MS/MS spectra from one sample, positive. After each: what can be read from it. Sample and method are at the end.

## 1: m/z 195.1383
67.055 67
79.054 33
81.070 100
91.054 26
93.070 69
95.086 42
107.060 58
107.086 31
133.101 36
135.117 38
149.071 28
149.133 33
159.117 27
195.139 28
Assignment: The ion is C12H19O2+. (p = 1.00). Retention 3.9 min.
Fragment ions: 195.139 C12H19O2+ precursor; 159.117 C12H15+ loss of 2 H2O; 149.133 C11H17+ loss of CH2O2; 135.117 C10H15+ loss of C2H4O2; 133.101 C10H13+ loss of C2H6O2; 107.086 C8H11+ loss of C4H8O2; 95.086 C7H11+; 93.070 C7H9+; 91.054 C7H7+; 81.070 C6H9+; 79.054 C6H7+; 67.055 C5H7+

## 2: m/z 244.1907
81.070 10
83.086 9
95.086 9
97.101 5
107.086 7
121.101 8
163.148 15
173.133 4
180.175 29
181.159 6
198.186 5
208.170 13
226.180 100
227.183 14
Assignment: Ion C13H26NO3+, likely [M+H]+ of C13H25NO3; structure open. (p = 0.98). Retention 3.8 min.
Fragment ions: 226.180 C13H24NO2+ loss of H2O; 208.170 C13H22NO+ loss of 2 H2O; 198.186 C12H24NO+ loss of CH2O2; 181.159 C12H21O+ loss of CH5NO2; 180.175 C12H22N+ loss of CH2O2 + H2O; 173.133 C13H17+ loss of H9NO3; 163.148 C12H19+ loss of CH7NO3; 121.101 C9H13+; 107.086 C8H11+; 97.101 C7H13+; 95.086 C7H11+; 83.086 C6H11+; 81.070 C6H9+
Ranked candidates for C13H25NO3 [M+H]+: 13-amino-13-oxotridecanoic acid, NC(=O)CCCCCCCCCCCC(=O)O (in silico), p=0.21; none of these, p=0.79

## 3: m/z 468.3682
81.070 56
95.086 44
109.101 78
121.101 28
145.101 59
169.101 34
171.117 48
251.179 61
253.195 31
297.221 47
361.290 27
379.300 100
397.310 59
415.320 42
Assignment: Ion C27H50NO5+, likely [M+NH4]+ of C27H46O5; structure open. (p = 0.93). Retention 4.1 min.
Fragment ions: 415.320 C27H43O3+ loss of 2 H2O + NH3; 397.310 C27H41O2+ loss of H9NO3; 379.300 C27H39O+ loss of H11NO4; 253.195 C19H25+; 251.179 C19H23+; 171.117 C13H15+; 169.101 C13H13+; 145.101 C11H13+; 121.101 C9H13+; 109.101 C8H13+; 95.086 C7H11+; 81.070 C6H9+

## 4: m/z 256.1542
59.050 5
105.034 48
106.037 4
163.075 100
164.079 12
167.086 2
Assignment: Ion C13H22NO4+, likely [M+NH4]+ of C13H18O4; structure open. Class: Benzene and substituted derivatives. (p = 0.97). Retention 3.8 min.
Fragment ions: 163.075 C10H11O2+ loss of C3H11NO2; 105.034 C7H5O+; 59.050 C3H7O+
Ranked candidates for C13H18O4 [M+NH4]+: 1-(2-hydroxypropoxy)propan-2-yl benzoate, CC(O)COCC(C)OC(=O)c1ccccc1, p=0.13; 1-(1-hydroxypropan-2-yloxy)propan-2-yl benzoate, CC(CO)OCC(C)OC(=O)c1ccccc1, p=0.10; 2-(2-hydroxypropoxy)propyl benzoate, CC(O)COC(C)COC(=O)c1ccccc1, p=0.04; 2-(1-hydroxypropan-2-yloxy)propyl benzoate, CC(CO)OC(C)COC(=O)c1ccccc1, p=0.03; none of these, p=0.70

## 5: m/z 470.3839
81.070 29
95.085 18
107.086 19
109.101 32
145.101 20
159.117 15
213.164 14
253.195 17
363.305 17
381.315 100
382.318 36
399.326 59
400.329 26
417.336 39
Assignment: Ion C27H52NO5+, likely [M+NH4]+ of C27H48O5; structure open. Class: Steroids and steroid derivatives. (p = 0.98). Retention 4.3 min.
Fragment ions: 417.336 C27H45O3+ loss of 2 H2O + NH3; 399.326 C27H43O2+ loss of H9NO3; 381.315 C27H41O+ loss of H11NO4; 253.195 C19H25+; 213.164 C16H21+; 159.117 C12H15+; 145.101 C11H13+; 109.101 C8H13+; 107.086 C8H11+; 95.085 C7H11+; 81.070 C6H9+
Ranked candidates for C27H48O5 [M+NH4]+: 5beta-Bufol, CC(CCCC(C)(O)CO)C1CCC2C3C(O)CC4CC(O)CCC4(C)C3CC(O)C12C, p=0.14; 5b-Cholestane-3a,7a,12a,24,25-pentol, CC(CCC(O)C(C)(C)O)C1CCC2C3C(O)CC4CC(O)CCC4(C)C3CC(O)C12C, p=0.08; 5b-Cholestane-3a,7a,12a,23R,25-pentol, CC(CC(O)CC(C)(C)O)C1CCC2C3C(O)CC4CC(O)CCC4(C)C3CC(O)C12C, p=0.05; 5beta-cholestane-3alpha,7alpha,12alpha,24,26-pentol, CC(CO)C(O)CCC(C)C1CCC2C3C(O)CC4CC(O)CCC4(C)C3CC(O)C12C, p=0.04; none of these, p=0.69

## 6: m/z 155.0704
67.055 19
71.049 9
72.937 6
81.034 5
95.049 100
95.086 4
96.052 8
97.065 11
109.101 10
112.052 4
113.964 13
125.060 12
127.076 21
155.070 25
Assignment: The ion is C8H11O3+. (p = 1.00). Retention 4.1 min.
Fragment ions: 155.070 C8H11O3+ precursor; 127.076 C7H11O2+ loss of CO; 125.060 C7H9O2+ loss of CH2O; 97.065 C6H9O+ loss of C2H2O2; 95.049 C6H7O+ loss of C2H4O2; 81.034 C5H5O+ loss of C3H6O2; 71.049 C4H7O+ loss of C4H4O2; 67.055 C5H7+ loss of C3H4O3

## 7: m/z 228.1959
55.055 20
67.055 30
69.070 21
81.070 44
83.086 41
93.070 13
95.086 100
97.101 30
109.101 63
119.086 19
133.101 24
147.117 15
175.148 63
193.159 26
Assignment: The ion is C13H26NO2+. (p = 1.00). Retention 4.2 min.
Fragment ions: 193.159 C13H21O+ loss of H2O + NH3; 175.148 C13H19+ loss of 2 H2O + NH3; 147.117 C11H15+ loss of C2H11NO2; 133.101 C10H13+ loss of C3H13NO2; 119.086 C9H11+; 109.101 C8H13+; 97.101 C7H13+; 95.086 C7H11+; 93.070 C7H9+; 83.086 C6H11+; 81.070 C6H9+; 69.070 C5H9+; 67.055 C5H7+; 55.055 C4H7+

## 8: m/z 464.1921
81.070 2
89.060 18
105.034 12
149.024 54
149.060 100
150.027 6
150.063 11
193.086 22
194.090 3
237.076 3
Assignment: Ion C23H30NO9+, likely [M+NH4]+ of C23H26O9; structure open. Class: Benzene and substituted derivatives. (p = 0.99). Retention 4.3 min.
Fragment ions: 193.086 C11H13O3+; 149.060 C9H9O2+; 149.024 C8H5O3+; 105.034 C7H5O+; 89.060 C4H9O2+
Ranked candidates for C23H26O9 [M+NH4]+: O=C(OCCOCCOC(=O)c1ccccc1C(=O)OCCOCCO)c1ccccc1 (in silico), p=0.23; none of these, p=0.77

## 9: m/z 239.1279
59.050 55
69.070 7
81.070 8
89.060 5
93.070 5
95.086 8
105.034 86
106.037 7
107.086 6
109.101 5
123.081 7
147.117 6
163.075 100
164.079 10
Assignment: Ion C13H19O4+, likely [M+H]+ of C13H18O4; structure open. (p = 0.97). Retention 4.1 min.
Fragment ions: 163.075 C10H11O2+ loss of C3H8O2; 147.117 C11H15+ loss of C2H4O4; 123.081 C8H11O+; 109.101 C8H13+; 107.086 C8H11+; 105.034 C7H5O+; 95.086 C7H11+; 93.070 C7H9+; 89.060 C4H9O2+; 81.070 C6H9+; 69.070 C5H9+; 59.050 C3H7O+
Ranked candidates for C13H18O4 [M+H]+: 1-(2-hydroxypropoxy)propan-2-yl benzoate, CC(O)COCC(C)OC(=O)c1ccccc1, p=0.10; none of these, p=0.90

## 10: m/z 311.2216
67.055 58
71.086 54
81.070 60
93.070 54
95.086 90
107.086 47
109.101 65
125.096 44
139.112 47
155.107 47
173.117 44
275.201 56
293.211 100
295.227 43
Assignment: The ion is C18H31O4+. (p = 1.00). Retention 4.1 min.
Fragment ions: 293.211 C18H29O3+ loss of H2O; 275.201 C18H27O2+ loss of 2 H2O; 173.117 C9H17O3+; 155.107 C9H15O2+; 139.112 C9H15O+; 125.096 C8H13O+; 109.101 C8H13+; 107.086 C8H11+; 95.086 C7H11+; 93.070 C7H9+; 81.070 C6H9+; 71.086 C5H11+; 67.055 C5H7+

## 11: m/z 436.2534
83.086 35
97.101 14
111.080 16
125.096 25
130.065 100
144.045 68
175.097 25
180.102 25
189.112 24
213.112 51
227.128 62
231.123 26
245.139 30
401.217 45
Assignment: The ion is C20H38NO9+. (p = 0.98). Retention 3.9 min.
Fragment ions: 401.217 C20H33O8+ loss of H2O + NH3; 245.139 C12H21O5+; 231.123 C11H19O5+; 227.128 C12H19O4+; 213.112 C11H17O4+; 189.112 C9H17O4+; 180.102 C10H14NO2+; 175.097 C8H15O4+; 125.096 C8H13O+; 111.080 C7H11O+; 97.101 C7H13+; 83.086 C6H11+

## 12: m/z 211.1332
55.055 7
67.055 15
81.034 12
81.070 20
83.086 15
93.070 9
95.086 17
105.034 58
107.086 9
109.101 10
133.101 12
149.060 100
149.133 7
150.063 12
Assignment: The ion is C12H19O3+. (p = 1.00). Retention 4.2 min.
Fragment ions: 149.133 C11H17+ loss of CH2O3; 149.060 C9H9O2+ loss of C3H10O; 133.101 C10H13+ loss of C2H6O3; 109.101 C8H13+; 107.086 C8H11+; 105.034 C7H5O+; 95.086 C7H11+; 93.070 C7H9+; 83.086 C6H11+; 81.070 C6H9+; 81.034 C5H5O+; 67.055 C5H7+; 55.055 C4H7+

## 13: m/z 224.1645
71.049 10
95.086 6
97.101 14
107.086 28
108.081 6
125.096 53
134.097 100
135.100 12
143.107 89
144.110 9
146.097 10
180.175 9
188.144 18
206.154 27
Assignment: The ion is C13H22NO2+. (p = 1.00). Retention 3.8 min.
Fragment ions: 206.154 C13H20NO+ loss of H2O; 188.144 C13H18N+ loss of 2 H2O; 180.175 C12H22N+ loss of CO2; 146.097 C10H12N+ loss of C3H10O2; 143.107 C8H15O2+ loss of C5H7N; 134.097 C9H12N+ loss of C4H10O2; 125.096 C8H13O+ loss of C5H9NO; 108.081 C7H10N+; 107.086 C8H11+; 97.101 C7H13+; 95.086 C7H11+; 71.049 C4H7O+

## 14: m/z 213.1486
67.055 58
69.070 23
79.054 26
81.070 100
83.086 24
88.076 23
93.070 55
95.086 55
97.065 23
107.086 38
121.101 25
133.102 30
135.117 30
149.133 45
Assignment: The ion is C12H21O3+. (p = 1.00). Retention 3.9 min.
Fragment ions: 149.133 C11H17+ loss of CH2O2 + H2O; 135.117 C10H15+ loss of C2H6O3; 133.102 C10H13+ loss of C2H8O3; 121.101 C9H13+ loss of C3H8O3; 107.086 C8H11+; 97.065 C6H9O+; 95.086 C7H11+; 93.070 C7H9+; 83.086 C6H11+; 81.070 C6H9+; 79.054 C6H7+; 69.070 C5H9+; 67.055 C5H7+

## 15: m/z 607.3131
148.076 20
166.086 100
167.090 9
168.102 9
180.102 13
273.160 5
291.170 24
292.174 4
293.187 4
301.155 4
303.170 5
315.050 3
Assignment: The ion is C33H43N4O7+. Class: Tetrapyrroles and derivatives. (p = 0.97). Retention 3.9 min.
Fragment ions: 303.170 C17H23N2O3+; 301.155 C17H21N2O3+; 291.170 C16H23N2O3+; 273.160 C16H21N2O2+; 180.102 C10H14NO2+; 168.102 C9H14NO2+; 166.086 C9H12NO2+; 148.076 C9H10NO+

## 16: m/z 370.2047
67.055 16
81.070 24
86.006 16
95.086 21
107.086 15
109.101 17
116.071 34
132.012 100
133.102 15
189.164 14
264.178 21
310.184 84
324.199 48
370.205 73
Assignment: Ion C19H32NO4S+, likely [M+H]+ of C19H31NO4S; structure open. (p = 0.87). Retention 4.2 min.
Fragment ions: 370.205 C19H32NO4S+ precursor; 324.199 C18H30NO2S+ loss of CH2O2; 310.184 C17H28NO2S+ loss of C2H4O2; 264.178 C16H26NS+; 189.164 C14H21+; 133.102 C10H13+; 132.012 C4H6NO2S+; 116.071 C5H10NO2+; 109.101 C8H13+; 107.086 C8H11+; 95.086 C7H11+; 86.006 C3H4NS+; 81.070 C6H9+; 67.055 C5H7+

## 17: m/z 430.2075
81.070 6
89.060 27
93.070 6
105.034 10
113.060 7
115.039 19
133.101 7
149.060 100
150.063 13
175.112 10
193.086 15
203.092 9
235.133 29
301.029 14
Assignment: Ion C20H32NO9+, likely [M+NH4]+ of C20H28O9; structure open. (p = 0.94). Retention 4.0 min.
Fragment ions: 235.133 C14H19O3+; 203.092 C9H15O5+; 193.086 C11H13O3+; 175.112 C12H15O+; 149.060 C9H9O2+; 133.101 C10H13+; 115.039 C5H7O3+; 113.060 C6H9O2+; 105.034 C7H5O+; 93.070 C7H9+; 89.060 C4H9O2+; 81.070 C6H9+
Ranked candidates for C20H28O9 [M+NH4]+: O=C(CCCC(=O)OCCOCCOC(=O)c1ccccc1)OCCOCCO (in silico), p=0.12; none of these, p=0.88

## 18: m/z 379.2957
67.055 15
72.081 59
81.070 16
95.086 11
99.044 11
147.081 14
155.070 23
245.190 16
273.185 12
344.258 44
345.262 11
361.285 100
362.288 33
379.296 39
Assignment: Ion C22H39N2O3+, likely [M+H]+ of C22H38N2O3; structure open. (p = 0.88). Retention 3.9 min.
Fragment ions: 379.296 C22H39N2O3+ precursor; 361.285 C22H37N2O2+ loss of H2O; 344.258 C22H34NO2+ loss of H2O + NH3; 245.190 C17H25O+; 155.070 C8H11O3+; 147.081 C10H11O+; 99.044 C5H7O2+; 95.086 C7H11+; 81.070 C6H9+; 72.081 C4H10N+; 67.055 C5H7+

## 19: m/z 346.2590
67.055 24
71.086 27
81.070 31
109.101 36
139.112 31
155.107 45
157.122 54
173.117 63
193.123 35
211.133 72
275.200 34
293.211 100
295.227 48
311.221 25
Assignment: Ion C18H36NO5+, likely [M+NH4]+ of C18H32O5; structure open. (p = 0.98). Retention 4.1 min.
Fragment ions: 311.221 C18H31O4+ loss of H2O + NH3; 293.211 C18H29O3+ loss of 2 H2O + NH3; 275.200 C18H27O2+ loss of H9NO3; 173.117 C9H17O3+; 157.122 C9H17O2+; 155.107 C9H15O2+; 139.112 C9H15O+; 109.101 C8H13+; 81.070 C6H9+; 71.086 C5H11+; 67.055 C5H7+

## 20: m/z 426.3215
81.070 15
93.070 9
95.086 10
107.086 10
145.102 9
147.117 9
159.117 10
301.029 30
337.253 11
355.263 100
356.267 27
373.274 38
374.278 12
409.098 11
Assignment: [M+NH4]+ of C24H40O5: cholic acid, CC(CCC(=O)O)C1CCC2C3C(O)CC4CC(O)CCC4(C)C3CC(O)C12C, or an isomer much like it. (p = 0.96). Retention 4.3 min.
Fragment ions: 373.274 C24H37O3+ loss of 2 H2O + NH3; 355.263 C24H35O2+ loss of H9NO3; 337.253 C24H33O+ loss of H11NO4; 159.117 C12H15+; 147.117 C11H15+; 145.102 C11H13+; 107.086 C8H11+; 95.086 C7H11+; 93.070 C7H9+; 81.070 C6H9+
Ranked candidates for C24H40O5 [M+NH4]+: cholic acid, CC(CCC(=O)O)C1CCC2C3C(O)CC4CC(O)CCC4(C)C3CC(O)C12C, p=0.44; Muricholic acid, CC(CCC(=O)O)C1CCC2C3C(O)C(O)C4CC(O)CCC4(C)C3CCC12C, p=0.10; CC(CCC(=O)O)C1C(O)CC2C3C(O)CC4CCCCC4(C)C3CC(O)C21C, p=0.07; CC(CCC(=O)O)C1CC(O)C2C3CCC4CC(O)CCC4(C)C3C(O)CC12C, p=0.05; 1,3,12-Trihydroxycholan-24-oic acid, CC(CCC(=O)O)C1CCC2C3CCC4CC(O)CC(O)C4(C)C3CC(O)C12C, p=0.04; none of these, p=0.30

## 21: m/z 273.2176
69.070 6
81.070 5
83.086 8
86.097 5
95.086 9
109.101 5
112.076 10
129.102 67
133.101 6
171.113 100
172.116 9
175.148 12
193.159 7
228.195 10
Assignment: The ion is C14H29N2O3+. Another ion of the same compound would help confirm this. (p = 0.92). Retention 4.1 min.
Fragment ions: 228.195 C13H26NO2+ loss of CH3NO; 193.159 C13H21O+ loss of CH8N2O2; 175.148 C13H19+ loss of CH10N2O3; 171.113 C8H15N2O2+; 133.101 C10H13+; 129.102 C6H13N2O+; 112.076 C6H10NO+; 109.101 C8H13+; 95.086 C7H11+; 86.097 C5H12N+; 83.086 C6H11+; 81.070 C6H9+; 69.070 C5H9+

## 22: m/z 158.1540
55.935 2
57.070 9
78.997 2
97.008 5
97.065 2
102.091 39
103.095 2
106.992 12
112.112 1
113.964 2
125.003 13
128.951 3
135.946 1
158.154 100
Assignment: The ion is C9H20NO+. (p = 1.00). Retention 4.1 min.
Fragment ions: 158.154 C9H20NO+ precursor; 102.091 C5H12NO+ loss of C4H8; 57.070 C4H9+

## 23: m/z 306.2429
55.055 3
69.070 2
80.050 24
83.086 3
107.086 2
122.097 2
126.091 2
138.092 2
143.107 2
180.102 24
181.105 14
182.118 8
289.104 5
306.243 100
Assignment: The ion is C19H32NO2+. (p = 0.99). Retention 3.8 min.
Fragment ions: 306.243 C19H32NO2+ precursor; 182.118 C10H16NO2+; 180.102 C10H14NO2+; 143.107 C8H15O2+; 138.092 C8H12NO+; 126.091 C7H12NO+; 122.097 C8H12N+; 107.086 C8H11+; 83.086 C6H11+; 80.050 C5H6N+; 69.070 C5H9+; 55.055 C4H7+
Ranked candidates for C19H32NO2 [M]+: 14-pyridin-1-ium-1-yltetradecanoic acid, O=C(O)CCCCCCCCCCCCC[n+]1ccccc1, p=0.11; none of these, p=0.89

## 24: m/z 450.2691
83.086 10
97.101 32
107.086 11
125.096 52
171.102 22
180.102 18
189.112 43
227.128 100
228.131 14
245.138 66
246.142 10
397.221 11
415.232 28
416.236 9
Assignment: Tentative composition C21H40NO9+. Retention 4.0 min.
Fragment ions: 415.232 C21H35O8+ loss of H2O + NH3; 397.221 C21H33O7+ loss of 2 H2O + NH3; 245.138 C12H21O5+; 227.128 C12H19O4+; 189.112 C9H17O4+; 180.102 C10H14NO2+; 171.102 C9H15O3+; 125.096 C8H13O+; 107.086 C8H11+; 97.101 C7H13+; 83.086 C6H11+

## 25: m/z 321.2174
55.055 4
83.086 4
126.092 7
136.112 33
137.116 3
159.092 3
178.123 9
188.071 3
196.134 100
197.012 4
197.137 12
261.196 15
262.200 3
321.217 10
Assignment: Tentative composition C18H29N2O3+. (p = 0.81). Retention 3.8 min.
Fragment ions: 321.217 C18H29N2O3+ precursor; 261.196 C16H25N2O+ loss of C2H4O2; 196.134 C11H18NO2+; 178.123 C11H16NO+; 136.112 C9H14N+; 126.092 C7H12NO+; 83.086 C6H11+; 55.055 C4H7+

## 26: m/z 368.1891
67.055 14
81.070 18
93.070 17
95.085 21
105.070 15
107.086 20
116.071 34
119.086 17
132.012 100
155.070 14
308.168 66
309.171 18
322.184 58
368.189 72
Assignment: Ion C19H30NO4S+, likely [M+H]+ of C19H29NO4S; structure open. (p = 0.90). Retention 4.0 min.
Fragment ions: 368.189 C19H30NO4S+ precursor; 322.184 C18H28NO2S+ loss of CH2O2; 308.168 C17H26NO2S+ loss of C2H4O2; 155.070 C8H11O3+; 132.012 C4H6NO2S+; 119.086 C9H11+; 116.071 C5H10NO2+; 107.086 C8H11+; 105.070 C8H9+; 95.085 C7H11+; 93.070 C7H9+; 81.070 C6H9+; 67.055 C5H7+

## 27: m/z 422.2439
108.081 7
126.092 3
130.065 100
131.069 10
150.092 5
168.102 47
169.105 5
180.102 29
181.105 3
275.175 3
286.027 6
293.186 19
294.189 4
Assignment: Ion C25H32N3O3+, likely [M+H]+ of C25H31N3O3; structure open. (p = 0.90). Retention 4.2 min.
Fragment ions: 293.186 C16H25N2O3+; 180.102 C10H14NO2+; 168.102 C9H14NO2+; 150.092 C9H12NO+; 130.065 C9H8N+; 108.081 C7H10N+

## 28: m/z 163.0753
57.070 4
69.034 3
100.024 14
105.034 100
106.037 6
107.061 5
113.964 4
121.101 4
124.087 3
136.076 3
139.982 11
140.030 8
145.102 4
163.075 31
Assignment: The ion is C10H11O2+. (p = 0.94). Retention 4.3 min.
Fragment ions: 163.075 C10H11O2+ precursor; 105.034 C7H5O+ loss of C3H6O
Ranked candidates: 3-hydroxypropyl benzoate, O=C(OCCCO)c1ccccc1 as [M+H-H2O]+, p=0.05; Benzoylacetone, CC(=O)CC(=O)c1ccccc1 as [M+H]+, p=0.05; Allyl benzoate, C=CCOC(=O)c1ccccc1 as [M+H]+, p=0.04; none of these, p=0.86

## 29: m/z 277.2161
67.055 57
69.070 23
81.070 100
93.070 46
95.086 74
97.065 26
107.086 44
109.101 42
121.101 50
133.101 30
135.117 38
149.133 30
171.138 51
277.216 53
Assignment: The ion is C18H29O2+. Class: Fatty Acyls. (p = 1.00). Retention 4.3 min.
Fragment ions: 277.216 C18H29O2+ precursor; 171.138 C10H19O2+; 149.133 C11H17+; 135.117 C10H15+; 133.101 C10H13+; 121.101 C9H13+; 109.101 C8H13+; 107.086 C8H11+; 97.065 C6H9O+; 95.086 C7H11+; 93.070 C7H9+; 81.070 C6H9+; 69.070 C5H9+; 67.055 C5H7+

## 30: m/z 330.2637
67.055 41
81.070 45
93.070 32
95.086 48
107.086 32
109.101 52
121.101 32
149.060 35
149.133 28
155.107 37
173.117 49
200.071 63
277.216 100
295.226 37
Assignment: Ion C18H36NO4+, likely [M+NH4]+ of C18H32O4; structure open. (p = 0.94). Retention 3.9 min.
Fragment ions: 295.226 C18H31O3+ loss of H2O + NH3; 277.216 C18H29O2+ loss of 2 H2O + NH3; 173.117 C9H17O3+; 155.107 C9H15O2+; 149.133 C11H17+; 149.060 C9H9O2+; 121.101 C9H13+; 109.101 C8H13+; 107.086 C8H11+; 95.086 C7H11+; 93.070 C7H9+; 81.070 C6H9+; 67.055 C5H7+

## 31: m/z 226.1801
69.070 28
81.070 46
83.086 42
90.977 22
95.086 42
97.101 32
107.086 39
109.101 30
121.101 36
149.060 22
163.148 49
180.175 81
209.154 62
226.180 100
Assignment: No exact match. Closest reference: FA 13:1;O2 ([M+H-H2O]+ 227.1642), shifted by -0.9840 (+HN -O). 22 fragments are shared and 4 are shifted. That gives C13H24NO2+. The scaffold is a hypothesis. Retention 3.8 min.
Fragment ions: 226.180 C13H24NO2+ precursor; 180.175 C12H22N+ loss of CH2O2; 163.148 C12H19+ loss of CH5NO2; 121.101 C9H13+; 109.101 C8H13+; 107.086 C8H11+; 97.101 C7H13+; 95.086 C7H11+; 83.086 C6H11+; 81.070 C6H9+; 69.070 C5H9+

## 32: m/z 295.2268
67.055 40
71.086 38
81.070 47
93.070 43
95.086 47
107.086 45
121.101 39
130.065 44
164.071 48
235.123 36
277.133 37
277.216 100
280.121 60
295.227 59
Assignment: The ion is C18H31O3+. (p = 1.00). Retention 4.2 min.
Fragment ions: 295.227 C18H31O3+ precursor; 277.216 C18H29O2+ loss of H2O; 121.101 C9H13+; 107.086 C8H11+; 95.086 C7H11+; 93.070 C7H9+; 81.070 C6H9+; 71.086 C5H11+; 67.055 C5H7+

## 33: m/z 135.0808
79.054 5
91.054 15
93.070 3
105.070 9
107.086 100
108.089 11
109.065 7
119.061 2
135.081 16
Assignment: The ion is C9H11O+. Class: Benzene and substituted derivatives. (p = 1.00). Retention 4.2 min.
Fragment ions: 135.081 C9H11O+ precursor; 109.065 C7H9O+ loss of C2H2; 107.086 C8H11+ loss of CO; 105.070 C8H9+ loss of CH2O; 91.054 C7H7+ loss of C2H4O; 79.054 C6H7+ loss of C3H4O
